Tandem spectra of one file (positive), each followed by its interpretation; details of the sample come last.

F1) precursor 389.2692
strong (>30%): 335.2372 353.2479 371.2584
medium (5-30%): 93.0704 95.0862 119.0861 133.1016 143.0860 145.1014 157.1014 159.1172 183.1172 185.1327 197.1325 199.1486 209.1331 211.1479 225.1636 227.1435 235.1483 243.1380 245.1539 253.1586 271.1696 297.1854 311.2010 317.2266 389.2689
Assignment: Ion formula C24H37O4+; adduct and structure open. Likely class: Steroids and steroid derivatives. Estimated probability 1.00. Eluted at 7.1 min.

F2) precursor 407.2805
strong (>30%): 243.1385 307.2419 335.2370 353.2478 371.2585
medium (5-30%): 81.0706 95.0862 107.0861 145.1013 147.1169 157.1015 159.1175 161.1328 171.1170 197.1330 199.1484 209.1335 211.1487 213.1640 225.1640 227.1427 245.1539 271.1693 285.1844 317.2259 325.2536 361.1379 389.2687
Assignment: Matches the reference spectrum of 3-alpha-7-beta-12-keto. Formula C24H38O5, ion [M+H]+, structure CC(CCC(=O)O)C1CCC2C3C(O)CC4CC(O)CCC4(C)C3CC(=O)C12C. Class: Steroids and steroid derivatives. Eluted at 7.1 min.

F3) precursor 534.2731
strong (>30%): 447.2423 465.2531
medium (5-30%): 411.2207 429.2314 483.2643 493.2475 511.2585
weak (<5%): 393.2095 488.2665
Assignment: Not annotated. Eluted at 7.1 min.

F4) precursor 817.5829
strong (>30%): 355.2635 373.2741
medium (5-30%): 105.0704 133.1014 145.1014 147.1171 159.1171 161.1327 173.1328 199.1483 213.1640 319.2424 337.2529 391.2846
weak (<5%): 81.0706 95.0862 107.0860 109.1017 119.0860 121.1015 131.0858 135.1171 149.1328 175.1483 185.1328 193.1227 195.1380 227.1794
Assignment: Ion formula C48H81O10+; adduct and structure open. Likely class: Steroids and steroid derivatives. Estimated probability 1.00. Eluted at 7.2 min.
Structure candidates for C24H40O5 [2M+H]+, most likely first: Muricholic acid, CC(CCC(=O)O)C1CCC2C3C(O)C(O)C4CC(O)CCC4(C)C3CCC12C: 30% | something else: 70%

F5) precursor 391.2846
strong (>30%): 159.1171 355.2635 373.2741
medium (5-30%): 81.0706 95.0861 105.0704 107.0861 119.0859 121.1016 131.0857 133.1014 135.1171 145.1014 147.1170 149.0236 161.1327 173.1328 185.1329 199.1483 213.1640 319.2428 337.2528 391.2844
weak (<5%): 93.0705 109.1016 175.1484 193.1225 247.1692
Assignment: Likely formula C24H38O4 ([M+H]+, ion C24H39O4+). Likely class: Steroids and steroid derivatives. Estimated probability 0.81. Eluted at 7.3 min.
Structure candidates for C24H38O4 [M+H]+, most likely first: CC(CCC(=O)O)C1CCC2C3CC(=O)C4CC(O)CCC4(C)C3CCC12C: 9% | 3beta,7beta-Dihydroxychol-5-en-24-oic Acid, CC(CCC(=O)O)C1CCC2C3C(O)C=C4CC(O)CCC4(C)C3CCC12C: 5% | something else: 86%

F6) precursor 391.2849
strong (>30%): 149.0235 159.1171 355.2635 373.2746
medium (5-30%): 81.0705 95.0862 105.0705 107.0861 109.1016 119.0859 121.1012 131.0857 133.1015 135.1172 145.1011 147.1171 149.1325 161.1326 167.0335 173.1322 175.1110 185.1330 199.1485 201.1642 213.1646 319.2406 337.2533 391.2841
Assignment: Ion formula C24H39O4+; adduct and structure open. Likely class: Steroids and steroid derivatives. Estimated probability 1.00. Eluted at 7.3 min.

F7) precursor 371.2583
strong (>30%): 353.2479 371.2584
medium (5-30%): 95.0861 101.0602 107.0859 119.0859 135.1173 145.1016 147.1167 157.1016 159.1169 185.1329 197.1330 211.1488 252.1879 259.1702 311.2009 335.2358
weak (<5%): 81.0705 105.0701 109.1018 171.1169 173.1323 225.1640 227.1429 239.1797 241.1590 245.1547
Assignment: Ion formula C24H35O3+; adduct and structure open. Likely class: Steroids and steroid derivatives. Estimated probability 1.00. Eluted at 7.4 min.

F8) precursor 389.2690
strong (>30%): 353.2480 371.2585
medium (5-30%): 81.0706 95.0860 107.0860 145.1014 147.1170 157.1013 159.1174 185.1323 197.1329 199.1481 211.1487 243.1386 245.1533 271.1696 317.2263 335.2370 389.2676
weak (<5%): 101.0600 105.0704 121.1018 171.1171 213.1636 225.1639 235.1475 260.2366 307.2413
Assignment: Ion formula C24H37O4+; adduct and structure open. Likely class: Steroids and steroid derivatives. Estimated probability 1.00. Eluted at 7.4 min.

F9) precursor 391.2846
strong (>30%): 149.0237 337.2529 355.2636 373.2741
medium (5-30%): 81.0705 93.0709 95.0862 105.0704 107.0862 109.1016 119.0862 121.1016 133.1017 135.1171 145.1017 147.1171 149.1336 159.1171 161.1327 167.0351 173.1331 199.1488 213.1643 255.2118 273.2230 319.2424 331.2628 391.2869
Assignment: Ion formula C24H39O4+; adduct and structure open. Likely class: Steroids and steroid derivatives. Estimated probability 1.00. Eluted at 7.4 min.

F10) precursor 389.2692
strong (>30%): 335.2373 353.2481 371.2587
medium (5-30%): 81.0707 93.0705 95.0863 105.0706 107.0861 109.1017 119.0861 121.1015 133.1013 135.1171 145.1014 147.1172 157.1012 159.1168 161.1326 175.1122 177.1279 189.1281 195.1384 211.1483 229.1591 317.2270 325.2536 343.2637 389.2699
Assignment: Ion formula C24H37O4+; adduct and structure open. Likely class: Steroids and steroid derivatives. Estimated probability 1.00. Eluted at 7.5 min.

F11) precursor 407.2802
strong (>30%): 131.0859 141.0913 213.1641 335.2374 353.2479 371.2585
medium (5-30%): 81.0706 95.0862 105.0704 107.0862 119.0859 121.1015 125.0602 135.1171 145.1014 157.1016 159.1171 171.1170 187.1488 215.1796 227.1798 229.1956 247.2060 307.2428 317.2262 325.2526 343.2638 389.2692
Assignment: Tentative: 3-alpha-7-beta-12-keto (C24H38O5, [M+H]+), CC(CCC(=O)O)C1CCC2C3C(O)CC4CC(O)CCC4(C)C3CC(=O)C12C, or a close isomer. The isomer CC(CCC(=O)O)C1CCC2C3C(=O)C(O)C4CC(O)CCC4(C)C3CCC12C fits about as well. (Steroids and steroid derivatives). Eluted at 7.5 min.

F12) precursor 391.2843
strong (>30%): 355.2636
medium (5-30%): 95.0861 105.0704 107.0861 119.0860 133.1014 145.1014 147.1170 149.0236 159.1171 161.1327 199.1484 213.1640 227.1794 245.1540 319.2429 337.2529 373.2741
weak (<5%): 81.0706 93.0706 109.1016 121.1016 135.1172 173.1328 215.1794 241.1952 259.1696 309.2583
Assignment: C24H40O5, seen as [M+H-H2O]+. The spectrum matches cholic acid, CC(CCC(=O)O)C1CCC2C3C(O)CC4CC(O)CCC4(C)C3CC(O)C12C (MSI level 2). (Steroids and steroid derivatives). Eluted at 7.6 min.

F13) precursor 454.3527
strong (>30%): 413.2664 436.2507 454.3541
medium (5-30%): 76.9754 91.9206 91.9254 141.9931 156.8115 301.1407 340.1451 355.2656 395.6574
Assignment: No annotation. Eluted at 7.6 min.

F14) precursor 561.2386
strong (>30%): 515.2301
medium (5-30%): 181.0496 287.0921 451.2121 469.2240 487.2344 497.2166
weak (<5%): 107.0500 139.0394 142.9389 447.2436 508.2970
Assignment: Best formula C33H34F2N2O2S as [M+H]+; not identified further. Eluted at 7.6 min.

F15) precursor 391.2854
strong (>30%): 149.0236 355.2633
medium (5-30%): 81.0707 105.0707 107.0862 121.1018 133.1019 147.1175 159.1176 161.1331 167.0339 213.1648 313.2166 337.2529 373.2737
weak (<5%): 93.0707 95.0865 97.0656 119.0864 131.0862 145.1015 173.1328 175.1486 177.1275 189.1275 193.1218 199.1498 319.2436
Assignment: Ion formula C24H39O4+; adduct and structure open. Likely class: Steroids and steroid derivatives. Estimated probability 1.00. Eluted at 7.7 min.

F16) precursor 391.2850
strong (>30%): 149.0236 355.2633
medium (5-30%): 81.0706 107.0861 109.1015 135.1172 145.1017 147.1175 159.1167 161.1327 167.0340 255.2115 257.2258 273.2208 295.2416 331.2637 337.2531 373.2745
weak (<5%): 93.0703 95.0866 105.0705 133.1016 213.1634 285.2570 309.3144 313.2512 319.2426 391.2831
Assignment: Ion formula C24H39O4+; adduct and structure open. Likely class: Steroids and steroid derivatives. Estimated probability 1.00. Eluted at 7.8 min.

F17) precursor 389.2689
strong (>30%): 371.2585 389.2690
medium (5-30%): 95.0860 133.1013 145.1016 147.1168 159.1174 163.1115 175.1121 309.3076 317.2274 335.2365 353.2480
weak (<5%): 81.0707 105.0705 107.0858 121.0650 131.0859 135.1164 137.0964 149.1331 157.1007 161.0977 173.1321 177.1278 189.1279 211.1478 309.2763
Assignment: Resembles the [M+H]+ spectrum of 9-acetyl-17-hydroxy-10,14-dimethyl-20-oxahexacyclo[11.9.0.0<2,10>.0<4,9>.0<14, 19>.0<19,21>]docosane (CC(=O)C12CCCCC1CC1C3CC4OC45CC(O)CCC5(C)C3CCC12C, m/z 387.2894); the precursor differs by +O -CH2. That gives C24H36O4 ([M+H]+). Treat the relationship as a lead only. Eluted at 7.9 min.

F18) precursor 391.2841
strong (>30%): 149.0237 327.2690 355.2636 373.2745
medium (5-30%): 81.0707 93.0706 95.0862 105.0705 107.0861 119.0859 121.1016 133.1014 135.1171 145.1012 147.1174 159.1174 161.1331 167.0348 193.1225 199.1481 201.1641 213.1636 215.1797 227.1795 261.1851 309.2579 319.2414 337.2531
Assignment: Ion formula C24H39O4+; adduct and structure open. Likely class: Steroids and steroid derivatives. Estimated probability 1.00. Eluted at 8.0 min.

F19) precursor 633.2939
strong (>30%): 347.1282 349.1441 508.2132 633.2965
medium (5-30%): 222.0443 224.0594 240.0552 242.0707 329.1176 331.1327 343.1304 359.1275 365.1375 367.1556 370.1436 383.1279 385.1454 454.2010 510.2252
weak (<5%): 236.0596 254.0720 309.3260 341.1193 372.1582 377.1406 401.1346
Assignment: Unknown. Eluted at 8.0 min.

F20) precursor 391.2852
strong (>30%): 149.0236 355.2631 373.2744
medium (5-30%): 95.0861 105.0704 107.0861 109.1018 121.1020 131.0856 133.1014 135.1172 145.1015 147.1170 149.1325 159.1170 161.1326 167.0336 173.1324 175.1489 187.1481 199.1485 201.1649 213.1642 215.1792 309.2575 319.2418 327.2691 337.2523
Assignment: Ion formula C24H39O4+; adduct and structure open. Likely class: Steroids and steroid derivatives. Estimated probability 1.00. Eluted at 8.0 min.

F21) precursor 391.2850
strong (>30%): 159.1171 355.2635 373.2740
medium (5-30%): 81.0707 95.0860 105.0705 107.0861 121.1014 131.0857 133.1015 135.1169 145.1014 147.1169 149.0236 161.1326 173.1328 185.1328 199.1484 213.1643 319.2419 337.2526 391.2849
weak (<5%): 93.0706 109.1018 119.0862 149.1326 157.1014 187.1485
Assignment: Likely formula C24H38O4 ([M+H]+, ion C24H39O4+). Likely class: Steroids and steroid derivatives. Estimated probability 0.80. Eluted at 8.2 min.
Structure candidates for C24H38O4 [M+H]+, most likely first: CC(CCC(=O)O)C1CCC2C3CC(=O)C4CC(O)CCC4(C)C3CCC12C: 9% | 3beta,7beta-Dihydroxychol-5-en-24-oic Acid, CC(CCC(=O)O)C1CCC2C3C(O)C=C4CC(O)CCC4(C)C3CCC12C: 5% | something else: 86%

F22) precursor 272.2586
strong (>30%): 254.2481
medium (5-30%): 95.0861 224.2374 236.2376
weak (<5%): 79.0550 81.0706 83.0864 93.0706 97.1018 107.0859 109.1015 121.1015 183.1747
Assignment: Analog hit: 1-(hydroxyamino)pentadecan-2-ol | CCCCCCCCCCCCCC(O)CNO | [M+H]+ | delta +12.0000 | +C. Formula C16H33NO2, [M+H]+. Treat the relationship as a lead only. Eluted at 8.2 min.

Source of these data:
Organism or sample type: Mus musculus
Acquired on: Q Exactive
Run details: material: feces; method: C18 reverse phase, positive ESI, Q Exactive; health: healthy; time: day 96; treatment: iron-enriched diet (0.6% Fe); extract: methanol-water (4:1)
Study: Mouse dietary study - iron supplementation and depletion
Keywords: Dietary study, iron, metals
